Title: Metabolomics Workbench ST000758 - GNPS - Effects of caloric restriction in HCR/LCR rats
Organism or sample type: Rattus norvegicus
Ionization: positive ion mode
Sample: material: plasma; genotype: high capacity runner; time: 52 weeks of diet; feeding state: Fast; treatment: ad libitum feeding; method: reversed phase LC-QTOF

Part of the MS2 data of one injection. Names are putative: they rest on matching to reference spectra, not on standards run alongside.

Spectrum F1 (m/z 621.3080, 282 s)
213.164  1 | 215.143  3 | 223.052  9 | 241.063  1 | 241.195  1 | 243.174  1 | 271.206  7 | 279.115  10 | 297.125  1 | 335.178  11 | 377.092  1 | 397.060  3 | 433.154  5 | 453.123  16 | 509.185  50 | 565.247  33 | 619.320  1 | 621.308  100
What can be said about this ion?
C33H51O7P2+; most likely C33H50O7P2 as [M+H]+. No structure assigned. Confidence 0.95.
Structure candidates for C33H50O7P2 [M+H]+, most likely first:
  0.30 CC(C)(C)c1ccc(OP2OCC3(CO2)COP(=O)(Oc2ccc(C(C)(C)C)cc2C(C)(C)C)OC3)c(C(C)(C)C)c1
  0.04 CC(C)(C)c1ccc(OP2(=O)OCC3(CO2)COP(=O)(c2ccc(C(C)(C)C)cc2C(C)(C)C)OC3)c(C(C)(C)C)c1 (in silico)
  0.66 other
Annotated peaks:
  215.143: C15H19O+
  223.052: C11H12O3P+
  271.206: C19H27O+
  397.060: C17H19O7P2+
  433.154: C19H31O7P2+
  453.123: C21H27O7P2+
  509.185: C25H35O7P2+
  565.247: C29H43O7P2+
  621.308: precursor

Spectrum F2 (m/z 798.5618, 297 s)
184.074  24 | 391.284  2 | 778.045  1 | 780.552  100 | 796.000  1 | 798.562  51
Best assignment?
C44H81NO9P+; most likely C44H80NO9P as [M+H]+. No structure assigned. Likely class: Glycerophospholipids. Confidence 0.90.
Annotated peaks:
  184.074: C5H15NO4P+
  780.552: C44H79NO8P+
  798.562: precursor

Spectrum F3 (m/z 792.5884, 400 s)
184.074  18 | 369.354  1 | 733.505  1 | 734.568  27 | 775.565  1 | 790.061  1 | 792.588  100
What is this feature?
Lipid: PC O-38:6 (C46H82NO7P, [M+H]+).
Annotated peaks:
  184.074: C5H15NO4P+
  734.568: C44H79O6P+•
  792.588: precursor

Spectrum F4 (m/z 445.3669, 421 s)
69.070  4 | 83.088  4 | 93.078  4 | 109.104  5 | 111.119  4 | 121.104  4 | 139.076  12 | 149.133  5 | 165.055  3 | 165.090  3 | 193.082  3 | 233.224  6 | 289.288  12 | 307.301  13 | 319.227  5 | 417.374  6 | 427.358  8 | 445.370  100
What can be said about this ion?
Ion formula C29H49O3+; adduct and structure open. Confidence 0.98.
Annotated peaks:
  69.070: C5H9+
  139.076: C8H11O2+
  149.133: C11H17+
  165.055: C9H9O3+
  289.288: C21H37+
  307.301: C21H39O+
  319.227: C20H31O3+
  417.374: C28H49O2+
  427.358: C29H47O2+
  445.370: precursor

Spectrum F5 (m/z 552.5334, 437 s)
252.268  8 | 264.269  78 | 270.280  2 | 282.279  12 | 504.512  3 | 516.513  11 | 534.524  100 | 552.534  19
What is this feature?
Head-group and chain ions give ceramide: Cer 18:1;O2/17:0, C35H69NO3, [M+H]+. Double-bond positions are not determined.
Annotated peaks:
  252.268: C17H34N+
  264.269: C18H34N+
  282.279: C18H36NO+
  516.513: C35H66NO+
  534.524: C35H68NO2+
  552.534: precursor

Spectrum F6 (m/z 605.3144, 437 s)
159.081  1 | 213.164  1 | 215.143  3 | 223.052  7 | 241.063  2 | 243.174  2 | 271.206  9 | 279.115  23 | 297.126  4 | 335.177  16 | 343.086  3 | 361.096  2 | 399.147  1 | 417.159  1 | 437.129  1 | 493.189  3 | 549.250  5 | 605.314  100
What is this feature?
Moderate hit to Bis (2,4-di-tert-butylphenyl) pentaerythritol diphosphite, CC(C)(C)c1ccc(OP2OCC3(CO2)COP(Oc2ccc(C(C)(C)C)cc2C(C)(C)C)OC3)c(C(C)(C)C)c1; C33H50O6P2 as [M+H]+. The formula is firmer than the structure.
Annotated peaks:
  159.081: C11H11O+
  213.164: C16H21+
  215.143: C15H19O+
  223.052: C11H12O3P+
  243.174: C17H23O+
  271.206: C19H27O+
  279.115: C15H20O3P+
  605.314: precursor

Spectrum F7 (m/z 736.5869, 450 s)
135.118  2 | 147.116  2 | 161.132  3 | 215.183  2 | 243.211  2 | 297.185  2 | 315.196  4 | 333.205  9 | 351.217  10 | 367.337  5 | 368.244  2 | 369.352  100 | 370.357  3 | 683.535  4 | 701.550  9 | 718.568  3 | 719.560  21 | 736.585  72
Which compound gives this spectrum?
C47H78NO5+; most likely C47H74O5 as [M+NH4]+. No structure assigned. Confidence 0.94.
Annotated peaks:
  333.205: C20H29O4+
  351.217: C20H31O5+
  367.337: C27H43+
  369.352: C27H45+
  701.550: C47H73O4+
  719.560: C47H75O5+
  736.585: precursor

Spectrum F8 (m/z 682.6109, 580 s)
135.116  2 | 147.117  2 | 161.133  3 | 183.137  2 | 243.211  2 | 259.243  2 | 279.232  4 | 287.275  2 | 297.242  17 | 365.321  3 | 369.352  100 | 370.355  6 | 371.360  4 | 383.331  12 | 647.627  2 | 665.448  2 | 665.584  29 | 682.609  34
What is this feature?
Lipid CE 18:2;O (C45H76O3, [M+NH4]+); chains and positions are not fixed. Confidence 0.97.
Annotated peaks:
  279.232: C18H31O2+
  297.242: C18H33O3+
  369.352: C27H45+
  383.331: C27H43O+
  665.584: C45H77O3+
  682.609: precursor

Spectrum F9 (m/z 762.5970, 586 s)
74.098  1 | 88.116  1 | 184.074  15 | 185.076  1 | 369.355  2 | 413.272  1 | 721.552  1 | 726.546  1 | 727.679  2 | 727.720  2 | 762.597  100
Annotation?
Lipid: PC 34:0 (C42H84NO8P, [M+H]+). Sum composition; the individual chains are not resolved.
Annotated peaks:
  74.098: C4H12N+
  184.074: C5H15NO4P+
  369.355: C27H45+
  762.597: precursor

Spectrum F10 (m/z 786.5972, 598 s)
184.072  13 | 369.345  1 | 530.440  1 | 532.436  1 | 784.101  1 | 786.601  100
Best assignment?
Fragments are those of a phosphatidylcholine. Mass fits PC 36:2, C44H84NO8P, as [M+H]+.
Annotated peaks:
  184.072: C9H12O4+•
  532.436: C33H58NO4+
  786.601: precursor

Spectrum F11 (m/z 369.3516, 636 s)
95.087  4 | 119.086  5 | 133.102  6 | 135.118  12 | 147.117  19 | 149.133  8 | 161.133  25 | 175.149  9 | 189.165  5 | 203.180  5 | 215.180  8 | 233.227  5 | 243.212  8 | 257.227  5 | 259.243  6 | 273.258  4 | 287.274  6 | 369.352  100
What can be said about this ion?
Ion formula C27H45+; adduct and structure open. Likely class: Steroids and steroid derivatives. Confidence 1.00.
Annotated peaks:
  119.086: C9H11+
  133.102: C10H13+
  135.118: C10H15+
  147.117: C11H15+
  149.133: C11H17+
  161.133: C12H17+
  175.149: C13H19+
  189.165: C14H21+
  203.180: C15H23+
  215.180: C16H23+
  233.227: C17H29+
  243.212: C18H27+
  257.227: C19H29+
  259.243: C19H31+
  273.258: C20H33+
  287.274: C21H35+
  369.352: precursor

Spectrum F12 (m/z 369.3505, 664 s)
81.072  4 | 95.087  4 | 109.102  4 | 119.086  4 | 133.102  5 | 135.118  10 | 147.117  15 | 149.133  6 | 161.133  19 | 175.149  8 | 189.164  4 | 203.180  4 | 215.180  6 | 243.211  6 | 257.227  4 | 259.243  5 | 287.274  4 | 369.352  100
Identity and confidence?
Ion formula C27H45+; adduct and structure open. Likely class: Steroids and steroid derivatives. Confidence 1.00.
Annotated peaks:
  109.102: C8H13+
  119.086: C9H11+
  133.102: C10H13+
  135.118: C10H15+
  147.117: C11H15+
  149.133: C11H17+
  161.133: C12H17+
  175.149: C13H19+
  189.164: C14H21+
  203.180: C15H23+
  215.180: C16H23+
  243.211: C18H27+
  257.227: C19H29+
  259.243: C19H31+
  287.274: C21H35+
  369.352: precursor

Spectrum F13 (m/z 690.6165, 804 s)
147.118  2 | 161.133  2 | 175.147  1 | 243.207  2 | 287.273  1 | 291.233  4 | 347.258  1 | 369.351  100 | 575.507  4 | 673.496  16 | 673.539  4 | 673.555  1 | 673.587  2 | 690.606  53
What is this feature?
cholesteryl ester; CE 20:4; C47H76O2; [M+NH4]+.
Annotated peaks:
  291.233: C19H31O2+
  369.351: C27H45+

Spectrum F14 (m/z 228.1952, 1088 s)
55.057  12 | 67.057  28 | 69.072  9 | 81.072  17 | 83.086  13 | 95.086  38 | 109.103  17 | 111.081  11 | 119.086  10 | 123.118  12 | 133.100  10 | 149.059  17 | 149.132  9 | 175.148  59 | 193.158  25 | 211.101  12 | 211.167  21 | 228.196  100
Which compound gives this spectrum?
Ion formula C13H26NO2+; adduct and structure open. Likely class: Fatty Acyls. Confidence 1.00.
Annotated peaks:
  83.086: C6H11+
  95.086: C7H11+
  111.081: C7H11O+
  119.086: C9H11+
  123.118: C9H15+
  149.132: C11H17+
  175.148: C13H19+
  193.158: C13H21O+
  228.196: precursor
